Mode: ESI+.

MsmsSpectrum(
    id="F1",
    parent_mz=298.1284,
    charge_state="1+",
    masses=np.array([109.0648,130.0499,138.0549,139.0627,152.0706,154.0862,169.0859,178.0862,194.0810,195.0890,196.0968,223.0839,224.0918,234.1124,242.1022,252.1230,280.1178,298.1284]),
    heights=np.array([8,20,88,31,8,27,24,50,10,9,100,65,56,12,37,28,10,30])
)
Likely formula C14H19NO6 ([M+H]+, ion C14H20NO6+). Retention time: 224 s.
Peaks:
298.1284 = precursor
280.1178 = C14H18NO5+
252.1230 = C13H18NO4+
242.1022 = C11H16NO5+
234.1124 = C13H16NO3+
224.0918 = C11H14NO4+
223.0839 = C11H13NO4+•
196.0968 = C10H14NO3+
194.0810 = C10H12NO3+
178.0862 = C10H12NO2+
169.0859 = C9H13O3+
154.0862 = C8H12NO2+
152.0706 = C8H10NO2+
139.0627 = C7H9NO2+•
138.0549 = C7H8NO2+
130.0499 = C5H8NO3+
109.0648 = C7H9O+

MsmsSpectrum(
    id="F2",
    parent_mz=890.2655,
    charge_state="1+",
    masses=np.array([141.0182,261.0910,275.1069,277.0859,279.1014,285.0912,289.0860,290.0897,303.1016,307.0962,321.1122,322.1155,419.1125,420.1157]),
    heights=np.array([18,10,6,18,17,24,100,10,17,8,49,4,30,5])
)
Likely formula C24H20O8 ([2M+NH4]+, ion C48H44NO16+). This ion alone may not settle the call. Retention time: 253 s.
Peaks:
419.1125 = C24H19O7+
321.1122 = C20H17O4+
307.0962 = C19H15O4+
303.1016 = C20H15O3+
289.0860 = C19H13O3+
285.0912 = C20H13O2+
279.1014 = C18H15O3+
277.0859 = C18H13O3+
275.1069 = C19H15O2+
261.0910 = C18H13O2+
141.0182 = C6H5O4+

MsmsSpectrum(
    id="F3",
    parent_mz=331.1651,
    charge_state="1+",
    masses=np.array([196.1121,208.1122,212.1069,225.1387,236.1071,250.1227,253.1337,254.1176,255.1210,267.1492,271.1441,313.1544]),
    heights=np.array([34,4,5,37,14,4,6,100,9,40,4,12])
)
Likely formula C18H22N2O4 ([M+H]+, ion C18H23N2O4+). Retention time: 211 s.
Peaks:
313.1544 = C18H21N2O3+
271.1441 = C16H19N2O2+
267.1492 = C17H19N2O+
254.1176 = C16H16NO2+
253.1337 = C16H17N2O+
250.1227 = C17H16NO+
236.1071 = C16H14NO+
225.1387 = C15H17N2+
212.1069 = C14H14NO+
208.1122 = C15H14N+
196.1121 = C14H14N+

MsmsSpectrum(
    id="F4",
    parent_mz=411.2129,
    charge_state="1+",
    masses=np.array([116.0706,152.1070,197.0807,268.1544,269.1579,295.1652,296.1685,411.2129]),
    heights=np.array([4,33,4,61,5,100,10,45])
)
Best formula C20H30N2O7 as [M+H]+; not identified further. Retention time: 194 s.
Peaks:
411.2129 = precursor
295.1652 = C15H23N2O4+
268.1544 = C14H22NO4+
197.0807 = C10H13O4+
152.1070 = C9H14NO+
116.0706 = C5H10NO2+

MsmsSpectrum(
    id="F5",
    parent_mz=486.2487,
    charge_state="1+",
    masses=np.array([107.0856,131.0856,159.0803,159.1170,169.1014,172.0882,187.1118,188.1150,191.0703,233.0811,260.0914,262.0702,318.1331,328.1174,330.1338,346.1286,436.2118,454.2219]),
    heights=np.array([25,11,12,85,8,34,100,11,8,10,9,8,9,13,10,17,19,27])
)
Composition C27H36NO7+; not identified further. Retention time: 233 s.
Peaks:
454.2219 = C26H32NO6+
436.2118 = C26H30NO5+
346.1286 = C18H20NO6+
330.1338 = C18H20NO5+
328.1174 = C18H18NO5+
318.1331 = C17H20NO5+
262.0702 = C13H12NO5+
260.0914 = C14H14NO4+
233.0811 = C13H13O4+
191.0703 = C11H11O3+
187.1118 = C13H15O+
172.0882 = C12H12O+•
169.1014 = C13H13+
159.1170 = C12H15+
159.0803 = C11H11O+
131.0856 = C10H11+
107.0856 = C8H11+

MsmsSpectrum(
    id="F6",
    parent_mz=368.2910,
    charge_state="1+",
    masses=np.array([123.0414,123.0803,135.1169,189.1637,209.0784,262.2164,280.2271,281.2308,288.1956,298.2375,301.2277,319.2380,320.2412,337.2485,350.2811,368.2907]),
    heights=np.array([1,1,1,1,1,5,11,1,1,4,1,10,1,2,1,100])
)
Likely formula C20H37N3O3 ([M+H]+, ion C20H38N3O3+). Class: Prenol lipids. Retention time: 250 s.
Peaks:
368.2907 = precursor
350.2811 = C20H36N3O2+
337.2485 = C19H33N2O3+
319.2380 = C19H31N2O2+
301.2277 = C19H29N2O+
298.2375 = C17H32NO3+
280.2271 = C17H30NO2+
262.2164 = C17H28NO+
189.1637 = C14H21+
135.1169 = C10H15+
123.0803 = C8H11O+
Chance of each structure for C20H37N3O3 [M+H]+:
C=C(CCCO)C1CCC(C)(O)C2CCC(O)(CCNC(=N)NC)C2C1, p=0.36
other, p=0.64

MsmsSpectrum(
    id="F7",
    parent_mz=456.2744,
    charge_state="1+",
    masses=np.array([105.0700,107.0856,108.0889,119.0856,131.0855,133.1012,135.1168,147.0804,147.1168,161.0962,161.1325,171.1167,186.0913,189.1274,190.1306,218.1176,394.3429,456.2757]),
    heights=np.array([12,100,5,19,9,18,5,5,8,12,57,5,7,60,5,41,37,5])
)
Composition C27H38NO5+; not identified further. Retention time: 258 s.
Peaks:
456.2757 = precursor
218.1176 = C13H16NO2+
189.1274 = C13H17O+
186.0913 = C12H12NO+
171.1167 = C13H15+
161.1325 = C12H17+
161.0962 = C11H13O+
147.1168 = C11H15+
147.0804 = C10H11O+
135.1168 = C10H15+
133.1012 = C10H13+
131.0855 = C10H11+
119.0856 = C9H11+
107.0856 = C8H11+
105.0700 = C8H9+

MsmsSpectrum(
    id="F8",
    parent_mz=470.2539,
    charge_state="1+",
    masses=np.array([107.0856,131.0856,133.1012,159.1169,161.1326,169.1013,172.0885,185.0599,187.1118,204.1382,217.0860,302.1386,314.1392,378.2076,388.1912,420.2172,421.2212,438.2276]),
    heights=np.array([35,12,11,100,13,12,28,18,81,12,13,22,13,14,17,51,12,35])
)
Composition C27H36NO6+; not identified further. Retention time: 241 s.
Peaks:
438.2276 = C26H32NO5+
420.2172 = C26H30NO4+
388.1912 = C25H26NO3+
378.2076 = C24H28NO3+
314.1392 = C18H20NO4+
302.1386 = C17H20NO4+
217.0860 = C13H13O3+
204.1382 = C13H18NO+
187.1118 = C13H15O+
185.0599 = C12H9O2+
172.0885 = C12H12O+•
169.1013 = C13H13+
161.1326 = C12H17+
159.1169 = C12H15+
133.1012 = C10H13+
131.0856 = C10H11+
107.0856 = C8H11+

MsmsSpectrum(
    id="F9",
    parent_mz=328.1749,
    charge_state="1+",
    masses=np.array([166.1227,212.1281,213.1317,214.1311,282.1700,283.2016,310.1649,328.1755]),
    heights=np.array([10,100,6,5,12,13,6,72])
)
Likely formula C16H25NO6 ([M+H]+, ion C16H26NO6+). Retention time: 182 s.
Peaks:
328.1755 = precursor
310.1649 = C16H24NO5+
282.1700 = C15H24NO4+
212.1281 = C11H18NO3+
166.1227 = C10H16NO+

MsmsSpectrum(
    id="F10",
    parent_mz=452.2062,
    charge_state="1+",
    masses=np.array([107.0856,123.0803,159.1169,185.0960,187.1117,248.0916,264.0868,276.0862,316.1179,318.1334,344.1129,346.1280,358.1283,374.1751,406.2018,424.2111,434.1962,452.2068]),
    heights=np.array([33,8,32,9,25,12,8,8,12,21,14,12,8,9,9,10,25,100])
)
Composition C26H30NO6+; not identified further. Retention time: 286 s.
Peaks:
452.2068 = precursor
434.1962 = C26H28NO5+
424.2111 = C25H30NO5+
406.2018 = C25H28NO4+
374.1751 = C24H24NO3+
358.1283 = C19H20NO6+
346.1280 = C18H20NO6+
344.1129 = C18H18NO6+
318.1334 = C17H20NO5+
316.1179 = C17H18NO5+
276.0862 = C14H14NO5+
264.0868 = C13H14NO5+
248.0916 = C13H14NO4+
187.1117 = C13H15O+
185.0960 = C13H13O+
159.1169 = C12H15+
123.0803 = C8H11O+
107.0856 = C8H11+

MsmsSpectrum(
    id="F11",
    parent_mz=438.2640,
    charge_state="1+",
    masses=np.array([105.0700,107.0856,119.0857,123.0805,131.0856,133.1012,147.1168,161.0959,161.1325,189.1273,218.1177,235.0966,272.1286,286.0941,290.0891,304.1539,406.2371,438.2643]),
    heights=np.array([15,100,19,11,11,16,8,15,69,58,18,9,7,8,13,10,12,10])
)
Composition C27H36NO4+; not identified further. Retention time: 259 s.
Peaks:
438.2643 = precursor
406.2371 = C26H32NO3+
304.1539 = C17H22NO4+
272.1286 = C16H18NO3+
235.0966 = C13H15O4+
218.1177 = C13H16NO2+
189.1273 = C13H17O+
161.1325 = C12H17+
161.0959 = C11H13O+
147.1168 = C11H15+
133.1012 = C10H13+
131.0856 = C10H11+
123.0805 = C8H11O+
119.0857 = C9H11+
107.0856 = C8H11+
105.0700 = C8H9+

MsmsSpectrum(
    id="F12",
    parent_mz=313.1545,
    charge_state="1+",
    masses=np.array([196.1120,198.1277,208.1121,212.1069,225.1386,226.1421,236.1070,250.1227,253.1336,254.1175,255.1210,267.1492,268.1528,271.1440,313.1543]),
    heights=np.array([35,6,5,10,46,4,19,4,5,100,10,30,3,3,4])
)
Likely formula C18H20N2O3 ([M+H]+, ion C18H21N2O3+). Retention time: 211 s.
Peaks:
313.1543 = precursor
267.1492 = C17H19N2O+
254.1175 = C16H16NO2+
253.1336 = C16H17N2O+
250.1227 = C17H16NO+
236.1070 = C16H14NO+
225.1386 = C15H17N2+
212.1069 = C14H14NO+
208.1121 = C15H14N+
198.1277 = C14H16N+
196.1120 = C14H14N+
Chance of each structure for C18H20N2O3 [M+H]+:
C=C(C)C=Cc1cccc2c(CC(NC(C)=O)C(=O)O)c[nH]c12 (in silico), p=0.16
other, p=0.84

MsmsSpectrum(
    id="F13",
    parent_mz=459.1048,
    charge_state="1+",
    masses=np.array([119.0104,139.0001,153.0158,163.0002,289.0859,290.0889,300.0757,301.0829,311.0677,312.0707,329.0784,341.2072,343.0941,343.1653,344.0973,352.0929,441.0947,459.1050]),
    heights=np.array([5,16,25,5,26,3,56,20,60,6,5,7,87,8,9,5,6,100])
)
Likely formula C24H20O8 ([M+Na]+, ion C24H20NaO8+). Retention time: 252 s.
Peaks:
459.1050 = precursor
441.0947 = C24H18NaO7+
343.0941 = C20H16NaO4+
329.0784 = C19H14NaO4+
311.0677 = C19H12NaO3+
301.0829 = C18H14NaO3+
300.0757 = C18H13NaO3+•
289.0859 = C19H13O3+
163.0002 = C6H4NaO4+
153.0158 = C5H6NaO4+
139.0001 = C4H4NaO4+
119.0104 = C5H4NaO2+
Chance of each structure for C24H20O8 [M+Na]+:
Terfestatin C, O=C(O)C1=CC(O)C(O)C(Oc2c(-c3ccccc3)cc(O)c(-c3ccccc3)c2O)O1, p=0.23
other, p=0.77

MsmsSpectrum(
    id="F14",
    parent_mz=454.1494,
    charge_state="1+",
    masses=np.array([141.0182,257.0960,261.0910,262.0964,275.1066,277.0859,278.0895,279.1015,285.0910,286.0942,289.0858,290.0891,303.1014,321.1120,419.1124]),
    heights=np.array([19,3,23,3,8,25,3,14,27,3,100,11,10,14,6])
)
Likely formula C24H20O8 ([M+NH4]+, ion C24H24NO8+). Retention time: 251 s.
Peaks:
419.1124 = C24H19O7+
321.1120 = C20H17O4+
303.1014 = C20H15O3+
289.0858 = C19H13O3+
285.0910 = C20H13O2+
279.1015 = C18H15O3+
277.0859 = C18H13O3+
275.1066 = C19H15O2+
261.0910 = C18H13O2+
141.0182 = C6H5O4+
Chance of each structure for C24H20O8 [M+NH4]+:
Terfestatin C, O=C(O)C1=CC(O)C(O)C(Oc2c(-c3ccccc3)cc(O)c(-c3ccccc3)c2O)O1, p=0.08
O=C(O)C1=CC(O)C(O)C(Oc2cc(-c3ccccc3)c(O)c(O)c2-c2ccccc2)O1 (in silico), p=0.04
other, p=0.88

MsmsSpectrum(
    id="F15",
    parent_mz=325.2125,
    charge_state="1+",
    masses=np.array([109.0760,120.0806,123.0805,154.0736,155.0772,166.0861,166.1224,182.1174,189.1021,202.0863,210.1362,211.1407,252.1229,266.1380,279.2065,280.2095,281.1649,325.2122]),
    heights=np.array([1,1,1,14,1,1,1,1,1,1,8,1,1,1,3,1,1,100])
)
Composition C17H29N2O4+; not identified further. Retention time: 203 s.
Peaks:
325.2122 = precursor
279.2065 = C16H27N2O2+
266.1380 = C14H20NO4+
252.1229 = C13H18NO4+
210.1362 = C11H18N2O2+•
182.1174 = C10H16NO2+
166.1224 = C10H16NO+
166.0861 = C9H12NO2+
154.0736 = C7H10N2O2+•
123.0805 = C8H11O+
120.0806 = C8H10N+
109.0760 = C6H9N2+

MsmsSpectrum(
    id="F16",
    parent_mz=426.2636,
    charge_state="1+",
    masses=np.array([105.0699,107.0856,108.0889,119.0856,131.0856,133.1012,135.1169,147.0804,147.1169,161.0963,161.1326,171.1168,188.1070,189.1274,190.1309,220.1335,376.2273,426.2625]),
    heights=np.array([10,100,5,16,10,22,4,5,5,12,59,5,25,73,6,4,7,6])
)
Composition C26H36NO4+; not identified further. Retention time: 247 s.
Peaks:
426.2625 = precursor
376.2273 = C25H30NO2+
189.1274 = C13H17O+
188.1070 = C12H14NO+
171.1168 = C13H15+
161.1326 = C12H17+
161.0963 = C11H13O+
147.1169 = C11H15+
147.0804 = C10H11O+
133.1012 = C10H13+
131.0856 = C10H11+
119.0856 = C9H11+
107.0856 = C8H11+
105.0699 = C8H9+

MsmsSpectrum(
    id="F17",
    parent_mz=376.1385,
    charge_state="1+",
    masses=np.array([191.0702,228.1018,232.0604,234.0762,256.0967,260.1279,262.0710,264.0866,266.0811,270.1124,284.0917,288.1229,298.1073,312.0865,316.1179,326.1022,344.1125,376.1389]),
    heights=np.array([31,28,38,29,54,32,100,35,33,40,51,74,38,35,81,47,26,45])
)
Likely formula C19H21NO7 ([M+H]+, ion C19H22NO7+). Retention time: 286 s.
Peaks:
376.1389 = precursor
344.1125 = C18H18NO6+
326.1022 = C18H16NO5+
316.1179 = C17H18NO5+
312.0865 = C17H14NO5+
298.1073 = C17H16NO4+
288.1229 = C16H18NO4+
284.0917 = C16H14NO4+
270.1124 = C16H16NO3+
266.0811 = C16H12NO3+
264.0866 = C13H14NO5+
262.0710 = C13H12NO5+
260.1279 = C15H18NO3+
256.0967 = C15H14NO3+
234.0762 = C12H12NO4+
232.0604 = C12H10NO4+
228.1018 = C14H14NO2+
191.0702 = C11H11O3+

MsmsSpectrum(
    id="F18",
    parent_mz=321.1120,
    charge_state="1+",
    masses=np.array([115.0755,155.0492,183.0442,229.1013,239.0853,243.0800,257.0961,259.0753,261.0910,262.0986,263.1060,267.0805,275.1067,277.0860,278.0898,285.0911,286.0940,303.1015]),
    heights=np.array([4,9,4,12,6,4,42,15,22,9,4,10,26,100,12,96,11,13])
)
Composition C20H17O4+; not identified further. Retention time: 252 s.
Peaks:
303.1015 = C20H15O3+
285.0911 = C20H13O2+
277.0860 = C18H13O3+
275.1067 = C19H15O2+
267.0805 = C20H11O+
263.1060 = C18H15O2+
261.0910 = C18H13O2+
259.0753 = C18H11O2+
257.0961 = C19H13O+
239.0853 = C19H11+
229.1013 = C18H13+
155.0492 = C11H7O+

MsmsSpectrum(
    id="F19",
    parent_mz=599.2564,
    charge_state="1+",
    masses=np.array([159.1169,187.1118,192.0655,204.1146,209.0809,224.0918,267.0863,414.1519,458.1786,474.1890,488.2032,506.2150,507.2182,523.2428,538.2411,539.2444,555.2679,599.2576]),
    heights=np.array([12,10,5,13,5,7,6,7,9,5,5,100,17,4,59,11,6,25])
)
Likely formula C29H40N2O10 ([M+Na]+, ion C29H40N2NaO10+). Retention time: 285 s.
Peaks:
599.2576 = precursor
555.2679 = C28H40N2NaO8+
538.2411 = C28H37NNaO8+
414.1519 = C20H25NNaO7+
267.0863 = C13H15O6+
224.0918 = C11H14NO4+
209.0809 = C11H13O4+
204.1146 = C13H16O2+•
192.0655 = C10H10NO3+
187.1118 = C13H15O+
159.1169 = C12H15+
Chance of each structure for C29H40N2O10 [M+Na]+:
Geldanamycin B, COC1=C2CC(C)CC(OC)C(O)C(C)C=C(C)C(OC(N)=O)C(OC)C=CC=C(C)C(=O)NC(=C2O)C(=O)C1=O, p=0.08
COC1=C2CC(C)CC(OC)C(O)C(C)(O)C=C(C)C(OC(N)=O)C(OC)C=CC=C(C)C(=O)NC(=CC1=O)C2=O, p=0.07
other, p=0.85

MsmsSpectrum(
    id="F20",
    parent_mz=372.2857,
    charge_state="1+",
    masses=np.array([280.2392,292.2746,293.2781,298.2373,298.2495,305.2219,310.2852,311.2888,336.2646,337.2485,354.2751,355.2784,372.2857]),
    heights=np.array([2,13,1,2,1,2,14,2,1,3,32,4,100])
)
Likely formula C19H37N3O4 ([M+H]+, ion C19H38N3O4+). Retention time: 210 s.
Peaks:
372.2857 = precursor
354.2751 = C19H36N3O3+
337.2485 = C19H33N2O3+
310.2852 = C18H36N3O+
305.2219 = C18H29N2O2+
298.2495 = C16H32N3O2+
298.2373 = C17H32NO3+
292.2746 = C18H34N3+
280.2392 = C16H30N3O+

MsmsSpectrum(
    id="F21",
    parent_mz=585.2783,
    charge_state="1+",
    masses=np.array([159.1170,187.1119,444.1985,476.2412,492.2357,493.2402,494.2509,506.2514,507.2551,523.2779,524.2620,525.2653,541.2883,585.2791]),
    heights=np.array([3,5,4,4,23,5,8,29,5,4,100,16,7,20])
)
Likely formula C29H42N2O9 ([M+Na]+, ion C29H42N2NaO9+). Retention time: 242 s.
Peaks:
585.2791 = precursor
541.2883 = C28H42N2NaO7+
524.2620 = C28H39NNaO7+
523.2779 = C28H40N2NaO6+
506.2514 = C28H37NNaO6+
444.1985 = C22H31NNaO7+
187.1119 = C13H15O+

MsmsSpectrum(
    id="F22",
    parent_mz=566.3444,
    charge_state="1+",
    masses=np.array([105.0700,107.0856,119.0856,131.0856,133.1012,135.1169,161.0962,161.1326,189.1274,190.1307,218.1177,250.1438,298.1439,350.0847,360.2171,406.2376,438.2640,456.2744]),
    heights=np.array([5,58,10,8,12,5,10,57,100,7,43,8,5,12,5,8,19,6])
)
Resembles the [M+NH4]+ spectrum of a known compound (COC1CCC=C(C)C(=O)Nc2cc(O)cc(c2)CC(C)CC(OC)C(O)C(C)C=C(C)C1OC(N)=O, m/z 536.3330); the precursor differs by +CH2O. So [M+NH4]+ of C29H44N2O8. The formula is firmer than the structure. Retention time: 259 s.
Peaks:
456.2744 = C27H38NO5+
438.2640 = C27H36NO4+
406.2376 = C26H32NO3+
298.1439 = C18H20NO3+
218.1177 = C13H16NO2+
189.1274 = C13H17O+
161.1326 = C12H17+
161.0962 = C11H13O+
133.1012 = C10H13+
131.0856 = C10H11+
119.0856 = C9H11+
107.0856 = C8H11+
105.0700 = C8H9+

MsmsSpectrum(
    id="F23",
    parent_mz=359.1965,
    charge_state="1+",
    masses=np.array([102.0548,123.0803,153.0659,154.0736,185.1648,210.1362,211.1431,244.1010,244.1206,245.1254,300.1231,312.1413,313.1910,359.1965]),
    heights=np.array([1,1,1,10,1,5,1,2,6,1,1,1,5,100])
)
Likely formula C20H26N2O4 ([M+H]+, ion C20H27N2O4+). Class: Carboxylic acids and derivatives. Retention time: 225 s.
Peaks:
359.1965 = precursor
313.1910 = C19H25N2O2+
300.1231 = C17H18NO4+
244.1206 = C14H16N2O2+•
211.1431 = C11H19N2O2+
210.1362 = C11H18N2O2+•
185.1648 = C10H21N2O+
154.0736 = C7H10N2O2+•
153.0659 = C7H9N2O2+
123.0803 = C8H11O+
102.0548 = C4H8NO2+

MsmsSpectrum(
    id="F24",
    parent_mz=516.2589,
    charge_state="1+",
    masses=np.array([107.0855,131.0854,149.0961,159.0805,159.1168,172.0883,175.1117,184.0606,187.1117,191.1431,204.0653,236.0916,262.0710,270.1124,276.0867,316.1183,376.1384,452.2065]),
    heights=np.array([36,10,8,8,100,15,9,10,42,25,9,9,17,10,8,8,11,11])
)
Composition C28H38NO8+; not identified further. Retention time: 284 s.
Peaks:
452.2065 = C26H30NO6+
376.1384 = C19H22NO7+
316.1183 = C17H18NO5+
276.0867 = C14H14NO5+
270.1124 = C16H16NO3+
262.0710 = C13H12NO5+
236.0916 = C12H14NO4+
204.0653 = C11H10NO3+
191.1431 = C13H19O+
187.1117 = C13H15O+
184.0606 = C8H10NO4+
175.1117 = C12H15O+
172.0883 = C12H12O+•
159.1168 = C12H15+
159.0805 = C11H11O+
149.0961 = C10H13O+
131.0854 = C10H11+
107.0855 = C8H11+

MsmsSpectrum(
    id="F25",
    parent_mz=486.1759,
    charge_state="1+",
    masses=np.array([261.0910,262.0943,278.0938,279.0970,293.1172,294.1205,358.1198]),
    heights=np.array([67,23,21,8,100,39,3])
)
[M+NH4]+ of C25H24O9: Echoside B, COc1c(-c2ccccc2)cc(OC2OC(C(=O)O)C(O)C(O)C2O)c(-c2ccccc2)c1O, or an isomer much like it. Class: Benzene and substituted derivatives. Retention time: 262 s.
Peaks:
293.1172 = C19H17O3+
278.0938 = C18H14O3+•
261.0910 = C18H13O2+
Chance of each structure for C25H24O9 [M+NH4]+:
Echoside B, COc1c(-c2ccccc2)cc(OC2OC(C(=O)O)C(O)C(O)C2O)c(-c2ccccc2)c1O, p=0.17
other, p=0.83

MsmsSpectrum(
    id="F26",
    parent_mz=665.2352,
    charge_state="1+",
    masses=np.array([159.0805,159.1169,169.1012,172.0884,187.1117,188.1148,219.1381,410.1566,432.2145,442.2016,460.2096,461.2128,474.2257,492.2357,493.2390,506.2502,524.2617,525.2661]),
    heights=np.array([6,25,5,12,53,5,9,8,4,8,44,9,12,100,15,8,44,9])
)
Precursor ion composition C24H46N2O15PS+; no structure assigned. Retention time: 210 s.
Peaks:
524.2617 = C23H43NO10P+
506.2502 = C23H41NO9P+
492.2357 = C22H39NO9P+
474.2257 = C22H37NO8P+
460.2096 = C21H35NO8P+
442.2016 = C18H37NO7PS+
432.2145 = C20H35NO7P+
410.1566 = C16H29NO9P+
219.1381 = C14H19O2+
187.1117 = C13H15O+
169.1012 = C13H13+
159.1169 = C12H15+
159.0805 = C11H11O+

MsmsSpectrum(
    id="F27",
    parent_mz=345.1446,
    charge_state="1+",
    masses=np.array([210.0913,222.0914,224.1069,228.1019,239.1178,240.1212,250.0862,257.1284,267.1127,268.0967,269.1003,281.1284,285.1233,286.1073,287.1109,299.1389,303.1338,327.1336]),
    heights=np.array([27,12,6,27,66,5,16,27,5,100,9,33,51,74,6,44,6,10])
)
Likely formula C18H20N2O5 ([M+H]+, ion C18H21N2O5+). Class: Carboxylic acids and derivatives. Retention time: 224 s.
Peaks:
327.1336 = C18H19N2O4+
303.1338 = C16H19N2O4+
299.1389 = C17H19N2O3+
286.1073 = C16H16NO4+
285.1233 = C16H17N2O3+
281.1284 = C17H17N2O2+
268.0967 = C16H14NO3+
267.1127 = C16H15N2O2+
257.1284 = C15H17N2O2+
250.0862 = C16H12NO2+
239.1178 = C15H15N2O+
228.1019 = C14H14NO2+
224.1069 = C15H14NO+
222.0914 = C15H12NO+
210.0913 = C14H12NO+

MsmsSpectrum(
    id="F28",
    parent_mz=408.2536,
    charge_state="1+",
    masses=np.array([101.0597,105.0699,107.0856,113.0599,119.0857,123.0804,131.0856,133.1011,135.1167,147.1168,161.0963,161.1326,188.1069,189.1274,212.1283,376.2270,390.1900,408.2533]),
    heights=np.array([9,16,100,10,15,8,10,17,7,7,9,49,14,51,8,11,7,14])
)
Composition C26H34NO3+; not identified further. Retention time: 247 s.
Peaks:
408.2533 = precursor
376.2270 = C25H30NO2+
212.1283 = C11H18NO3+
189.1274 = C13H17O+
188.1069 = C12H14NO+
161.1326 = C12H17+
161.0963 = C11H13O+
147.1168 = C11H15+
135.1167 = C10H15+
133.1011 = C10H13+
131.0856 = C10H11+
123.0804 = C8H11O+
119.0857 = C9H11+
113.0599 = C6H9O2+
107.0856 = C8H11+
105.0699 = C8H9+
101.0597 = C5H9O2+

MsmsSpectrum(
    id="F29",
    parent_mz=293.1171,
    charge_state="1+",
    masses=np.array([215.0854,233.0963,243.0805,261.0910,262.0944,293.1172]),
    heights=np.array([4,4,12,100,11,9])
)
Composition C19H17O3+; not identified further. Co-elutes with F25, which gives this ion as a fragment: possibly formed in the source. Retention time: 261 s.
Peaks:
293.1172 = precursor
261.0910 = C18H13O2+
243.0805 = C18H11O+
233.0963 = C17H13O+
215.0854 = C17H11+

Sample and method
Source: Streptomyces sp.
MS platform: Q Exactive
Run details: time: 14 days; extract: methanol; material: culture extract; method: C18 reversed phase, positive mode DDA, Q Exactive; medium: ISP-2 agar
Study: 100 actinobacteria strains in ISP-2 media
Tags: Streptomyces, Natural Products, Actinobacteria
